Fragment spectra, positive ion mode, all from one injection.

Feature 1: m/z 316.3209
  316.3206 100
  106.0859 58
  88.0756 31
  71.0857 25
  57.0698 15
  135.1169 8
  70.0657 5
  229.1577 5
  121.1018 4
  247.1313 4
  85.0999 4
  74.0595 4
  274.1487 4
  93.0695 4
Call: Fragment formulas: 135.1169 C10H15+, 85.0999 C6H13+, 71.0857 C5H11+, 57.0698 C4H9+. The ion is C19H42NO2+. It comes off at 0.9 min.

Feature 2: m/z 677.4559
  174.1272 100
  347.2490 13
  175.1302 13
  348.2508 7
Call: Unknown. It comes off at 1.0 min.

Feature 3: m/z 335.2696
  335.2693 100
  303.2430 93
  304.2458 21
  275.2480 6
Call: Fragments: 303.2430 C19H31N2O+, 275.2480 C18H31N2+. The ion is C20H35N2O2+. It comes off at 1.0 min.

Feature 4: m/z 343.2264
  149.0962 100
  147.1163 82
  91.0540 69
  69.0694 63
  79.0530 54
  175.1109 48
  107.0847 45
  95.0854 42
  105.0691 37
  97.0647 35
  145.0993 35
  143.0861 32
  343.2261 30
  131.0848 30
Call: Main product ions: 149.0962 C10H13O+, 147.1163 C11H15+. The ion is C22H31O3+. It comes off at 1.1 min.

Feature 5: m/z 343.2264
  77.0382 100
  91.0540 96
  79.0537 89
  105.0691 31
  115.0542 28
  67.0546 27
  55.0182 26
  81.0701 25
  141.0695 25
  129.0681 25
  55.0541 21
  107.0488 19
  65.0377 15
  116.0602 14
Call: Main product ions: 105.0691 C8H9+, 91.0540 C7H7+, 79.0537 C6H7+, 77.0382 C6H5+. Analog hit: Androst-4-ene-3, 6, 17-trione | CC12CCC3C(CC(=O)C4=CC(=O)CCC43C)C1CCC2=O | [M+H]+ | delta +42.0470 | +C3H6. Formula C22H30O3, [M+H]+. The link is tentative. It comes off at 1.1 min.

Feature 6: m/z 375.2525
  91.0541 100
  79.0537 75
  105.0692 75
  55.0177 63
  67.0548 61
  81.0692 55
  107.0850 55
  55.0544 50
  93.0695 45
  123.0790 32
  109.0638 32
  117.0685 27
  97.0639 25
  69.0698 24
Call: Main product ions: 105.0692 C8H9+, 91.0541 C7H7+, 79.0537 C6H7+, 55.0177 C3H3O+. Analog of Corticosterone (CC12CCC(=O)C=C1CCC1C2C(O)CC2(C)C(C(=O)CO)CCC12); mass difference +28.0313, +C2H4. That gives C23H34O4 ([M+H]+). The scaffold is a hypothesis. It comes off at 1.4 min.

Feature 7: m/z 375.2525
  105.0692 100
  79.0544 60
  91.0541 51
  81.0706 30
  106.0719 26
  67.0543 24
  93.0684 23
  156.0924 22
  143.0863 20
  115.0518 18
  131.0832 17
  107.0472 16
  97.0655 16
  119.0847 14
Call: Assigned ions: 105.0692 C8H9+, 79.0544 C6H7+. The ion is C23H35O4+. It comes off at 1.4 min.

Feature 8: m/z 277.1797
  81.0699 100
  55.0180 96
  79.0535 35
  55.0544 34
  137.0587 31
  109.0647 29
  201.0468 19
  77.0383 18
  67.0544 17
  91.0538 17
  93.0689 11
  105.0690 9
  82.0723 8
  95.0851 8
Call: Peaks explained: 137.0587 C8H9O2+, 109.0647 C7H9O+, 81.0699 C6H9+, 79.0535 C6H7+, 55.0544 C4H7+, 55.0180 C3H3O+. The ion is C17H25O3+. It comes off at 1.7 min.

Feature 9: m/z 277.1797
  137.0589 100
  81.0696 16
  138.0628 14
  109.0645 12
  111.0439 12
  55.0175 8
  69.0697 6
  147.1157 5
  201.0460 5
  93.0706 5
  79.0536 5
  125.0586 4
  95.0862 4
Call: The ion is C17H25O3+. It comes off at 1.7 min.

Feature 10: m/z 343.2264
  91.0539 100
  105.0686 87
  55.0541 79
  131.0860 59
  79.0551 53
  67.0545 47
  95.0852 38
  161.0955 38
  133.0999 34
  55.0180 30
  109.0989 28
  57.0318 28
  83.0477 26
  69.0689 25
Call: Main product ions: 105.0686 C8H9+, 91.0539 C7H7+. The ion is C22H31O3+. It comes off at 1.8 min.
Possible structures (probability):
Trimegestone, CC(O)C(=O)C1(C)CCC2C3CCC4=CC(=O)CCC4=C3CCC21C as [M+H]+ 9%
CC(=O)CCC12C=CC(=O)C=C1CCC1C2CCC2(C)C(O)CCC12 as [M+H]+ 7%
Iloprost, CC#CCC(C)C(O)C=CC1C(O)CC2CC(=CCCCC(=O)O)CC21 as [M+H-H2O]+ 5%
not listed 79%

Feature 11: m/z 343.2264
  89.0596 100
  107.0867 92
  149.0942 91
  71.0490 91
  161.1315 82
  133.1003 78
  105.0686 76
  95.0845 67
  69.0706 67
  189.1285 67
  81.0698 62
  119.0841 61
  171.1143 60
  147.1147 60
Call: Peaks explained: 161.1315 C12H17+, 133.1003 C10H13+, 105.0686 C8H9+, 71.0490 C4H7O+. The ion is C22H31O3+. It comes off at 1.8 min.
Possible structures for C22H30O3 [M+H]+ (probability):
Trimegestone, CC(O)C(=O)C1(C)CCC2C3CCC4=CC(=O)CCC4=C3CCC21C 21%
not listed 79%

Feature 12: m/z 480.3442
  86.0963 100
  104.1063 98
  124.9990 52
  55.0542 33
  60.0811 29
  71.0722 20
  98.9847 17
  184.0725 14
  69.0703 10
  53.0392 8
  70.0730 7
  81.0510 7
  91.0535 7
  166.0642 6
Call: Fragments: 124.9990 C2H6O4P+, 104.1063 C5H14NO+, 86.0963 C5H12N+, 55.0542 C4H7+. The ion is C24H51NO6P+. Likely class: Glycerophospholipids. It comes off at 1.9 min.

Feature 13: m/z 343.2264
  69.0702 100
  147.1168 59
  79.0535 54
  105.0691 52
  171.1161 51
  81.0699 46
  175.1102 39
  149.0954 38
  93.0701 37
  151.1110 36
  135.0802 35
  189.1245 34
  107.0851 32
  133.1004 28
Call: Assigned ions: 147.1168 C11H15+, 105.0691 C8H9+, 79.0535 C6H7+, 69.0702 C5H9+. The ion is C22H31O3+. It comes off at 1.9 min.

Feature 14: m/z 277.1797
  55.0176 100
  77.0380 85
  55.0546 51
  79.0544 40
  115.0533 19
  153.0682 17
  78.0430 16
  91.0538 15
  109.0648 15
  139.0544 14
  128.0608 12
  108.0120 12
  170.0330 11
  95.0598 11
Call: Peaks explained: 77.0380 C6H5+, 55.0176 C3H3O+. The ion is C17H25O3+. It comes off at 1.9 min.
Possible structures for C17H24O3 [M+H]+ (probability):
Panaquinquecol 7, CCCCCCCC1OC1CC#CC#CC(=O)CCO 13%
Gymnasterkoreayne e, C=CCCCCCC=CC(O)C#CC#CC(O)C(C)O 7%
Methylmontiporate b, C=CCCCCCCCC#CC#CCOCC(=O)OC 6%
not listed 74%

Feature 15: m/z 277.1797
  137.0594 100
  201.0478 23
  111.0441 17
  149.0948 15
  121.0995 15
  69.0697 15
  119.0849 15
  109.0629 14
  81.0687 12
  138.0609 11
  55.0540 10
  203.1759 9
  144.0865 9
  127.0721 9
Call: Fragments: 149.0948 C10H13O+, 137.0594 C8H9O2+, 111.0441 C6H7O2+. The ion is C17H25O3+. It comes off at 1.9 min.

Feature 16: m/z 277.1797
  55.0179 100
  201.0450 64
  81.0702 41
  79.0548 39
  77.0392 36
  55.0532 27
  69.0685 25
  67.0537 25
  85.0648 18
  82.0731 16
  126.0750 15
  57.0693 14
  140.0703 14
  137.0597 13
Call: Assigned ions: 81.0702 C6H9+, 79.0548 C6H7+, 77.0392 C6H5+, 67.0537 C5H7+, 55.0532 C4H7+, 55.0179 C3H3O+. The ion is C17H25O3+. It comes off at 1.9 min.
Possible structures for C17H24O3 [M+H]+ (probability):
Panaquinquecol 7, CCCCCCCC1OC1CC#CC#CC(=O)CCO 10%
Gymnasterkoreayne e, C=CCCCCCC=CC(O)C#CC#CC(O)C(C)O 6%
not listed 84%

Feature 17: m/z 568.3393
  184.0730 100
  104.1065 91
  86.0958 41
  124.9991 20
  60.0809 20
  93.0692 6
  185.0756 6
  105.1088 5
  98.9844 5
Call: Main product ions: 184.0730 C5H15NO4P+, 124.9991 C2H6O4P+, 104.1065 C5H14NO+, 93.0692 C7H9+, 86.0958 C5H12N+, 60.0809 C3H10N+. Fragments are those of a lysophosphatidylcholine. Mass fits LPC 22:6, C30H50NO7P, as [M+H]+. Double-bond position and branching are not determined. It comes off at 2.1 min.

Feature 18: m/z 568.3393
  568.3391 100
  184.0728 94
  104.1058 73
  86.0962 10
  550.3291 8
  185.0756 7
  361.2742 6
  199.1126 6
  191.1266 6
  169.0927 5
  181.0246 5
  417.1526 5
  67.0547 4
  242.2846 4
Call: Fragment formulas: 184.0728 C5H15NO4P+, 104.1058 C5H14NO+. Lipid: LPC 22:6 (C30H50NO7P, [M+H]+). It comes off at 2.1 min.

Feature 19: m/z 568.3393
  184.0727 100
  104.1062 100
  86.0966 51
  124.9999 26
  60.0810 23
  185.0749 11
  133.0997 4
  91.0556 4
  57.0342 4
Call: Assigned ions: 184.0727 C5H15NO4P+, 104.1062 C5H14NO+, 86.0966 C5H12N+. LPC 22:6, C30H50NO7P, [M+H]+; lysophosphatidylcholine by its class-specific fragments. It comes off at 2.1 min.

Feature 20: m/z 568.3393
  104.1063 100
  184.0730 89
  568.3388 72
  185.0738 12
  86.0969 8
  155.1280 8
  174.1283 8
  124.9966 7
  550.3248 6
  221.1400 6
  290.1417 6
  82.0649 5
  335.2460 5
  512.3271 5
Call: Main product ions: 184.0730 C5H15NO4P+, 104.1063 C5H14NO+. Level 3: LPC 22:6 | C30H50NO7P | [M+H]+. It comes off at 2.1 min.

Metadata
Source: Tunicata
Acquired on: 6545 Q-TOF LC/MS
Preparation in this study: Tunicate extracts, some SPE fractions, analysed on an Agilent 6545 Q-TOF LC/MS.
Method: Agilent 6545 Q-TOF LC/MS
Material: tunicate
Title: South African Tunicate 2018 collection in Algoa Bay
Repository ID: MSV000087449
